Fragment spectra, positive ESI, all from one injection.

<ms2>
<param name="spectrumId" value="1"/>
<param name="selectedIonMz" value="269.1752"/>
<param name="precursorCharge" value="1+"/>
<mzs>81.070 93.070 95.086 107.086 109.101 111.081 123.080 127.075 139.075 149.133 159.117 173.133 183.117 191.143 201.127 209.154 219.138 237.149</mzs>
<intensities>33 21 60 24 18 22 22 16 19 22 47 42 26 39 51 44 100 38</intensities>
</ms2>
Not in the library, but it fragments like a known compound (CC(C(=O)O)=C1CCC2(C)CCC(=O)C(C)C2C1=O) offset by +4.0313 = +H4. 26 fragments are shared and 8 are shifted. Likely C15H24O4, observed as [M+H]+. Treat the relationship as a lead only. Retention time: 573 s.
Peak assignments: 237.149 = C14H21O3+; 219.138 = C14H19O2+; 209.154 = C13H21O2+; 201.127 = C14H17O+; 191.143 = C13H19O+; 183.117 = C14H15+; 173.133 = C13H17+; 159.117 = C12H15+; 149.133 = C11H17+; 123.080 = C8H11O+; 111.081 = C7H11O+; 109.101 = C8H13+; 107.086 = C8H11+; 95.086 = C7H11+; 93.070 = C7H9+; 81.070 = C6H9+

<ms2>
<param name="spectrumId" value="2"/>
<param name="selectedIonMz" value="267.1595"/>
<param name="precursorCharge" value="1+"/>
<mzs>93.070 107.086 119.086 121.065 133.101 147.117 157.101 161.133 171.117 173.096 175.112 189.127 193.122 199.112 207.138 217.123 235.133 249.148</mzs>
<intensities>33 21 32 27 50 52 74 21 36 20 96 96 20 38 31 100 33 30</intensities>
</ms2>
Level 3: related to the [M+H]+ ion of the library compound, CC1C(=O)OC2C1CCC1(C)C(=O)C(=O)C(O)C(C)C21, with +H2 -O (-13.9793 Da). (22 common, 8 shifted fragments) So [M+H]+ of C15H22O4. The scaffold is a hypothesis. Retention time: 555 s.
Peak assignments: 249.148 = C15H21O3+; 235.133 = C14H19O3+; 217.123 = C14H17O2+; 207.138 = C13H19O2+; 199.112 = C14H15O+; 189.127 = C13H17O+; 175.112 = C12H15O+; 173.096 = C12H13O+; 171.117 = C13H15+; 161.133 = C12H17+; 157.101 = C12H13+; 147.117 = C11H15+; 133.101 = C10H13+; 119.086 = C9H11+; 107.086 = C8H11+; 93.070 = C7H9+

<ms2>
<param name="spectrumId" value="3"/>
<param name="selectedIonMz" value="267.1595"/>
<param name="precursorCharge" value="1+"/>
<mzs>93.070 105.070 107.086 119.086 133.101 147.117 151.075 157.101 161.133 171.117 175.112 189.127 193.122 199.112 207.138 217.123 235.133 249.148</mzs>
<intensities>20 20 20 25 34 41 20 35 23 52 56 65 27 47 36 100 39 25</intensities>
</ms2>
Ion formula C15H23O4+; adduct and structure open. Retention time: 561 s.
Peak assignments: 249.148 = C15H21O3+; 235.133 = C14H19O3+; 217.123 = C14H17O2+; 207.138 = C13H19O2+; 199.112 = C14H15O+; 193.122 = C12H17O2+; 189.127 = C13H17O+; 175.112 = C12H15O+; 171.117 = C13H15+; 161.133 = C12H17+; 157.101 = C12H13+; 151.075 = C9H11O2+; 147.117 = C11H15+; 133.101 = C10H13+; 119.086 = C9H11+; 107.086 = C8H11+; 105.070 = C8H9+; 93.070 = C7H9+

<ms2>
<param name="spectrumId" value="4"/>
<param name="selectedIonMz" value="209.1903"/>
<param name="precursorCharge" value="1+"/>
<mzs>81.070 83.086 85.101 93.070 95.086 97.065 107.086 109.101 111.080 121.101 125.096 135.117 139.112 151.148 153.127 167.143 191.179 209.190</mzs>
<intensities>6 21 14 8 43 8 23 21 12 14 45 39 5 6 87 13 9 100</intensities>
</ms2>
Ion formula C14H25O+; adduct and structure open. Retention time: 565 s.
Possible structures for C14H26O2 [M+H-H2O]+ (probability): 2,4,7,9-Tetramethyl-5-decyne-4,7-diol, CC(C)CC(C)(O)C#CC(C)(O)CC(C)C, p=30%; other, p=70%
Peak assignments: 209.190 = precursor; 191.179 = C14H23+; 167.143 = C11H19O+; 153.127 = C10H17O+; 151.148 = C11H19+; 139.112 = C9H15O+; 135.117 = C10H15+; 125.096 = C8H13O+; 121.101 = C9H13+; 111.080 = C7H11O+; 109.101 = C8H13+; 107.086 = C8H11+; 97.065 = C6H9O+; 95.086 = C7H11+; 93.070 = C7H9+; 85.101 = C6H13+; 83.086 = C6H11+; 81.070 = C6H9+

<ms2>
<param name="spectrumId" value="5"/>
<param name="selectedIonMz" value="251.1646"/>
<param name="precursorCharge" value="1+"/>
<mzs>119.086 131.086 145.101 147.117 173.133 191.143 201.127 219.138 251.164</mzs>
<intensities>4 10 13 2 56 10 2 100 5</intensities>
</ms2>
Ion formula C15H23O3+; adduct and structure open. Retention time: 576 s.
Peak assignments: 251.164 = precursor; 219.138 = C14H19O2+; 191.143 = C13H19O+; 173.133 = C13H17+; 145.101 = C11H13+; 131.086 = C10H11+

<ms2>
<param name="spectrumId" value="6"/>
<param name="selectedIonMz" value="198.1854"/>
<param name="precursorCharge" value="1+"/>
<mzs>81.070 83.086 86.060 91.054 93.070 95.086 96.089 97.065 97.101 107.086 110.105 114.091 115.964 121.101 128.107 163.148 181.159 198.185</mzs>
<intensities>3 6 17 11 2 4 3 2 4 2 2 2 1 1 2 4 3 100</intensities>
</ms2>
Likely formula C12H23NO ([M+H]+, ion C12H24NO+). Retention time: 583 s.
Peak assignments: 198.185 = precursor; 181.159 = C12H21O+; 163.148 = C12H19+; 128.107 = C7H14NO+; 121.101 = C9H13+; 114.091 = C6H12NO+; 107.086 = C8H11+; 97.101 = C7H13+; 97.065 = C6H9O+; 95.086 = C7H11+; 93.070 = C7H9+; 91.054 = C7H7+; 86.060 = C4H8NO+; 83.086 = C6H11+; 81.070 = C6H9+

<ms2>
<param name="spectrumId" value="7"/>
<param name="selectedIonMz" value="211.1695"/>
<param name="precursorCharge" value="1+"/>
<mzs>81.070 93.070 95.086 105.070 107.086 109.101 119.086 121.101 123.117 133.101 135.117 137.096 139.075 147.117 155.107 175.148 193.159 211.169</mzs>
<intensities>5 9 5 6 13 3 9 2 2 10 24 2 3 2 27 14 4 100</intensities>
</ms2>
Likely formula C13H22O2 ([M+H]+, ion C13H23O2+). Retention time: 556 s.
Peak assignments: 211.169 = precursor; 193.159 = C13H21O+; 175.148 = C13H19+; 155.107 = C9H15O2+; 147.117 = C11H15+; 139.075 = C8H11O2+; 137.096 = C9H13O+; 135.117 = C10H15+; 133.101 = C10H13+; 123.117 = C9H15+; 121.101 = C9H13+; 109.101 = C8H13+; 107.086 = C8H11+; 105.070 = C8H9+; 95.086 = C7H11+; 93.070 = C7H9+; 81.070 = C6H9+

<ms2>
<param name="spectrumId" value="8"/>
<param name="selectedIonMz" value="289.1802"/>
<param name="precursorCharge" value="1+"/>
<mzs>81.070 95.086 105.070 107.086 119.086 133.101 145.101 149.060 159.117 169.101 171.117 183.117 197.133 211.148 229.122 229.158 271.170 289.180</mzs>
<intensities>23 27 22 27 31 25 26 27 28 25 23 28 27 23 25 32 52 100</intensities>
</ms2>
Ion formula C18H25O3+; adduct and structure open. Retention time: 566 s.
Peak assignments: 289.180 = precursor; 271.170 = C18H23O2+; 229.158 = C16H21O+; 229.122 = C15H17O2+; 211.148 = C16H19+; 197.133 = C15H17+; 183.117 = C14H15+; 171.117 = C13H15+; 169.101 = C13H13+; 159.117 = C12H15+; 149.060 = C9H9O2+; 145.101 = C11H13+; 133.101 = C10H13+; 119.086 = C9H11+; 107.086 = C8H11+; 105.070 = C8H9+; 95.086 = C7H11+; 81.070 = C6H9+

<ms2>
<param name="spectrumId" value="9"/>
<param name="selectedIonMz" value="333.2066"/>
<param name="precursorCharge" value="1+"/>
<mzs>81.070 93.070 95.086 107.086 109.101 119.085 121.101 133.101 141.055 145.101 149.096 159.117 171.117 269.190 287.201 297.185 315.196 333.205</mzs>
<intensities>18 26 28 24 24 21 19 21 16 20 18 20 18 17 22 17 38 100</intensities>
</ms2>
Ion formula C20H29O4+; adduct and structure open. Retention time: 570 s.
Peak assignments: 333.205 = precursor; 315.196 = C20H27O3+; 297.185 = C20H25O2+; 287.201 = C19H27O2+; 269.190 = C19H25O+; 171.117 = C13H15+; 159.117 = C12H15+; 149.096 = C10H13O+; 145.101 = C11H13+; 141.055 = C7H9O3+; 133.101 = C10H13+; 121.101 = C9H13+; 119.085 = C9H11+; 109.101 = C8H13+; 107.086 = C8H11+; 95.086 = C7H11+; 93.070 = C7H9+; 81.070 = C6H9+

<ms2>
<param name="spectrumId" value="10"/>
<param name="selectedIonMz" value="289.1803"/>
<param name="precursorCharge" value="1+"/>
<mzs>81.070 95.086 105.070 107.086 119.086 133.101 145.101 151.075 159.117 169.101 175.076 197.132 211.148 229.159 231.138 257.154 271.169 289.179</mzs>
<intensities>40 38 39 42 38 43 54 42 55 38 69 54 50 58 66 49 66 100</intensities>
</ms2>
Ion formula C18H25O3+; adduct and structure open. Likely class: Prenol lipids. Retention time: 574 s.
Peak assignments: 289.179 = precursor; 271.169 = C18H23O2+; 257.154 = C17H21O2+; 231.138 = C15H19O2+; 229.159 = C16H21O+; 211.148 = C16H19+; 197.132 = C15H17+; 175.076 = C11H11O2+; 169.101 = C13H13+; 159.117 = C12H15+; 151.075 = C9H11O2+; 145.101 = C11H13+; 133.101 = C10H13+; 119.086 = C9H11+; 107.086 = C8H11+; 105.070 = C8H9+; 95.086 = C7H11+; 81.070 = C6H9+

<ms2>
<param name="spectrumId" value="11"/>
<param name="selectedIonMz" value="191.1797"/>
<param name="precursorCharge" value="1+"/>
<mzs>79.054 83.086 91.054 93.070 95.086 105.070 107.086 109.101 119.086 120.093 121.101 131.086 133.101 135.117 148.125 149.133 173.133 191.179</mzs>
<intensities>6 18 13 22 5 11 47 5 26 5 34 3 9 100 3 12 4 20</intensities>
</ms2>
Ion formula C14H23+; adduct and structure open. Possibly formed in the source. Retention time: 578 s.
Peak assignments: 191.179 = precursor; 149.133 = C11H17+; 135.117 = C10H15+; 133.101 = C10H13+; 121.101 = C9H13+; 119.086 = C9H11+; 109.101 = C8H13+; 107.086 = C8H11+; 105.070 = C8H9+; 95.086 = C7H11+; 93.070 = C7H9+; 91.054 = C7H7+; 83.086 = C6H11+; 79.054 = C6H7+

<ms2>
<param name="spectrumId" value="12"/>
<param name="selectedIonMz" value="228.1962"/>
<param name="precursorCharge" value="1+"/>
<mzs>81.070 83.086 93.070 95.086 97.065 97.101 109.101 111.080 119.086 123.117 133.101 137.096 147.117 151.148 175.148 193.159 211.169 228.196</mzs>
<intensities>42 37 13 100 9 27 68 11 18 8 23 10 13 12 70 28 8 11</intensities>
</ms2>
Ion formula C13H26NO2+; adduct and structure open. Likely class: Fatty Acyls. Retention time: 562 s.
Peak assignments: 228.196 = precursor; 211.169 = C13H23O2+; 193.159 = C13H21O+; 175.148 = C13H19+; 151.148 = C11H19+; 147.117 = C11H15+; 133.101 = C10H13+; 123.117 = C9H15+; 119.086 = C9H11+; 111.080 = C7H11O+; 109.101 = C8H13+; 97.101 = C7H13+; 97.065 = C6H9O+; 95.086 = C7H11+; 93.070 = C7H9+; 83.086 = C6H11+; 81.070 = C6H9+

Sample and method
Source given for the study: environmental samples
Instrument: Q Exactive
Preparation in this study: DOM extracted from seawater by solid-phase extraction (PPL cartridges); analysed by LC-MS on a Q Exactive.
Setting: coral reef
Extract: solid-phase extraction (PPL)
Method: Q Exactive LC-MS
Material: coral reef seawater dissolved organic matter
Data set: DOM - Curacao Coral Reef
Repository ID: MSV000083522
